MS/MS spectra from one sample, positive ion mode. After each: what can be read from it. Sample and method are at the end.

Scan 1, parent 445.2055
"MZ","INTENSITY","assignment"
"265.1425","100","C15H21O4+"
"193.0856","34","C11H13O3+"
"247.1315","31","C15H19O3+"
"111.0449","23","C6H7O2+"
"199.1109","23","C14H15O+"
"175.0746","17","C11H11O2+"
"147.0822","15",""
"183.1154","14",""
"119.0862","13","C9H11+"
"189.0893","13",""
"211.1077","12",""
"217.1220","12","C14H17O2+"
"229.1214","12","C15H17O2+"
"159.0798","12","C11H11O+"
"187.1122","12","C13H15O+"
"131.0883","12",""
"201.1236","11",""
"230.1182","11",""
Which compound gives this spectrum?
Level 3: C21H32O10 | [M+H]+ | O(C1CC2(C)COC(C)(C1)C2(O)C=CC(C)=CC(=O)O)C1OC(CO)C(O)C(O)C1O or isomer. It comes off at 2.5 min.

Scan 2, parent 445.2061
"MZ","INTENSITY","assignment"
"265.1429","100","C15H21O4+"
"193.0860","55","C11H13O3+"
"187.1114","30","C13H15O+"
"247.1321","25","C15H19O3+"
"175.0750","25","C11H11O2+"
"199.1122","22","C14H15O+"
"229.1227","20","C15H17O2+"
"159.1174","19","C12H15+"
"145.1008","19","C11H13+"
"159.0795","18","C11H11O+"
"266.1458","17",""
"217.1219","14","C14H17O2+"
"147.0802","14","C10H11O+"
"189.0905","14","C12H13O2+"
"201.1277","13","C14H17O+"
"105.0702","11","C8H9+"
"211.1115","11","C15H15O+"
"123.0794","10",""
What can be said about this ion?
C21H32O10, [M+H]+, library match (level 2). SMILES CC(C=CC1(O)C2(C)COC1(C)CC(OC1OC(CO)C(O)C(O)C1O)C2)=CC(=O)O Isomers are not excluded. It comes off at 2.5 min.

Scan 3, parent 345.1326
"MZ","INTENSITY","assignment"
"211.0748","100","C14H11O2+"
"225.0910","40","C15H13O2+"
"181.0498","36","C9H9O4+"
"183.0795","26","C13H11O+"
"245.0971","25","C18H13O+"
"212.0786","16",""
"155.0850","16","C12H11+"
"263.1055","14","C18H15O2+"
"197.0959","13","C14H13O+"
"182.0499","11",""
"291.0987","10",""
"210.0652","10",""
"273.0935","10",""
"207.0789","9",""
"249.0874","9",""
"165.0654","9",""
"231.0785","9",""
"226.0780","8",""
Which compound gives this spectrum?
Ion C19H21O6+, likely [M+H]+ of C19H20O6; structure open. Estimated probability 0.93. It comes off at 2.7 min.
Chance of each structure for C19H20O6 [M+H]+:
- carpinontriol B, O=C1CCc2ccc(O)c(c2)-c2cc(ccc2O)CC(O)C(O)C1O 14%
- Carpinontriol A, O=C1CC(O)C(O)Cc2ccc(O)c(c2)-c2cc(ccc2O)CC1O 11%
- O=C1CC(O)Cc2ccc(O)c(c2)-c2cc(ccc2O)CC(O)C1O 5%
- not listed 70%

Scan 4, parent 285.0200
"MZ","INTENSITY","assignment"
"108.0445","100","C6H6NO+"
"92.0489","38","C6H6N+"
"156.0103","33","C4H4N4OS+•"
"130.0159","17","C4H5ClN3+"
"157.0132","9",""
"80.0496","7","C5H6N+"
"110.0592","6","C6H8NO+"
"109.0474","6",""
"93.0532","5",""
"251.1311","5",""
"125.0585","5",""
"132.0122","5",""
"145.0987","5",""
"225.1063","4",""
"107.0861","4",""
"147.1777","4",""
"135.0311","4",""
"79.0198","4",""
What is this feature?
Formula C10H9ClN4O2S, ion [M+H]+. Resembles Sulfachloropyridazine (Nc1ccc(S(=O)(=O)Nc2ccc(Cl)nn2)cc1) but not peak for peak; possibly an isomer. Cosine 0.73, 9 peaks. It comes off at 2.7 min.

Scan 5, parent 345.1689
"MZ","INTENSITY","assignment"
"137.0592","100","C8H9O2+"
"181.0490","19","C9H9O4+"
"131.0486","19","C9H7O+"
"138.0626","16",""
"122.0356","13","C7H6O2+•"
"163.0754","9","C10H11O2+"
"133.0656","8","C9H9O+"
"103.0551","7","C8H7+"
"94.0416","7",""
"105.0689","6",""
"164.0813","6",""
"151.0743","5",""
"145.0622","5",""
"135.0798","5","C9H11O+"
"91.0537","4","C7H7+"
"175.0733","4",""
"109.0660","4",""
"235.1078","4",""
Best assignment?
The ion is C20H25O5+. Estimated probability 1.00. It comes off at 3.0 min.

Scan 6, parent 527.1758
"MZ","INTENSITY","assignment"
"181.0488","100","C9H9O4+"
"185.0809","22","C9H13O4+"
"153.0535","11",""
"182.0526","11",""
"165.0916","11","C10H13O2+"
"199.0637","9",""
"140.0448","9",""
"525.2454","7",""
"231.0672","7",""
"161.0982","7",""
"95.0491","6","C6H7O+"
"181.0101","6",""
"109.0278","6","C6H5O2+"
"325.0925","6","C15H17O8+"
"137.0936","5",""
"400.1841","5",""
"154.0585","5",""
"179.0692","5","C10H11O3+"
What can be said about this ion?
Ion C24H31O13+, likely [M+H]+ of C24H30O13; structure open. Estimated probability 0.90. It comes off at 3.3 min.
Chance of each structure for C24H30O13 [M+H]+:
- COc1cc(C(=O)OCC2OC(Oc3cc(OC)c(OC)c(OC)c3)C(O)C(O)C2O)cc(OC)c1O 22%
- COc1cc(OC)c(OC2OC(COC(=O)c3cc(OC)c(O)c(OC)c3)C(O)C(O)C2O)c(OC)c1 (in silico) 3%
- not listed 75%

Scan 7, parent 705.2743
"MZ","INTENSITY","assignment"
"181.0489","100","C9H9O4+"
"182.0527","13",""
"199.0576","11",""
"343.1008","7","C15H19O9+"
"155.0710","7","C8H11O3+"
"325.0919","7","C15H17O8+"
"137.0592","6","C8H9O2+"
"359.0945","4",""
"177.0862","3",""
"379.1853","3",""
"183.0575","3",""
"145.0531","3",""
"307.0771","3",""
"299.1342","3",""
"173.0788","3",""
"349.1897","3",""
"189.0882","3",""
"383.1987","2",""
Which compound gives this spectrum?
Ion C35H45O15+, likely [M+H]+ of C35H44O15; structure open. Estimated probability 0.93. It comes off at 3.5 min.
Chance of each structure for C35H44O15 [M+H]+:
- COc1cc(CC(CO)C(CO)Cc2ccc(OC3OC(COC(=O)c4cc(OC)c(O)c(OC)c4)C(O)C(O)C3O)c(OC)c2)ccc1O (in silico) 16%
- not listed 84%

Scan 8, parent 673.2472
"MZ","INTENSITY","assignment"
"181.0492","100","C9H9O4+"
"151.0384","76","C8H7O3+"
"169.0488","17","C8H9O4+"
"313.0903","14","C14H17O8+"
"182.0514","12",""
"137.0597","11","C8H9O2+"
"199.0599","9","C9H11O5+"
"152.0405","8",""
"325.0930","8","C15H17O8+"
"343.1027","5","C15H19O9+"
"295.1315","4","C19H19O3+"
"85.0269","4",""
"155.0711","4","C8H11O3+"
"183.0534","4",""
"123.0417","4",""
"331.1529","3",""
"295.0781","3",""
"163.0788","3",""
Best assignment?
The ion is C34H41O14+. Estimated probability 0.97. It comes off at 3.5 min.

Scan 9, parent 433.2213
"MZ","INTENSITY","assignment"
"107.0495","100","C7H7O+"
"131.0484","89","C9H7O+"
"187.1120","35","C13H15O+"
"173.0597","29","C11H9O2+"
"203.0713","27","C12H11O3+"
"167.0698","22","C9H11O3+"
"307.1713","21","C21H23O2+"
"173.0962","20","C12H13O+"
"133.0633","20",""
"361.1784","19","C24H25O3+"
"147.0803","18","C10H11O+"
"145.0634","18",""
"171.0777","17",""
"213.1293","16",""
"189.1271","14","C13H17O+"
"217.0858","13","C13H13O3+"
"185.0592","13","C12H9O2+"
"149.0586","12",""
Annotation?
Ion C24H33O7+, likely [M+H]+ of C24H32O7; structure open. Estimated probability 0.77. It comes off at 3.6 min.
Chance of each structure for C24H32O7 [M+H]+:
- Oc1ccc(CCCCC(CCc2ccc(O)cc2)OC2OCC(O)C(O)C2O)cc1 24%
- not listed 76%

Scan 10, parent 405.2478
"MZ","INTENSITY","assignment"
"125.0969","100","C8H13O+"
"245.1382","84","C12H21O5+"
"217.1428","67","C11H21O4+"
"97.1005","64","C7H13+"
"107.0849","59","C8H11+"
"189.1124","54","C9H17O4+"
"227.1265","48","C12H19O4+"
"171.0981","33",""
"387.2376","27","C20H35O7+"
"218.1472","17",""
"246.1403","16",""
"228.1281","15",""
"153.0914","15","C9H13O2+"
"143.1057","14","C8H15O2+"
"163.1112","14","C11H15O+"
"97.1262","11",""
"215.0652","11",""
"369.2164","11",""
Annotation?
Ion C20H37O8+, likely [M+H]+ of C20H36O8; structure open. Estimated probability 0.94. It comes off at 4.1 min.

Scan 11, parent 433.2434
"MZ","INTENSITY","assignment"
"227.1282","100","C12H19O4+"
"189.1122","86","C9H17O4+"
"245.1367","85",""
"125.0938","69",""
"97.1006","30","C7H13+"
"171.1024","23","C9H15O3+"
"107.0857","22","C8H11+"
"153.0921","15","C9H13O2+"
"228.1300","15",""
"246.1394","13",""
"415.2241","13",""
"143.1060","11","C8H15O2+"
"229.1268","10",""
"147.1133","9",""
"397.2206","8","C21H33O7+"
"333.1458","8",""
"347.2125","7",""
"201.0888","7",""
Identity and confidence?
Best ion formula, uncertain: C21H37O9+. It comes off at 4.3 min.

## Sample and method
Species: Homo sapiens
MS platform: maXis
Study design: Skin swab metabolomics from transplant recipients on immunosuppressant therapy. Swabs were taken from face, hand and axilla at two visits (clinic ). The design supports comparing body sites within the same subjects.
Clinical group: transplant recipients, chronic illness
Time: clinic visit
Extract: methanol 100%
Side: Right
Treatment: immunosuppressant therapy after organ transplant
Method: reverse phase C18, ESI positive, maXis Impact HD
Material: face skin swab
Dataset: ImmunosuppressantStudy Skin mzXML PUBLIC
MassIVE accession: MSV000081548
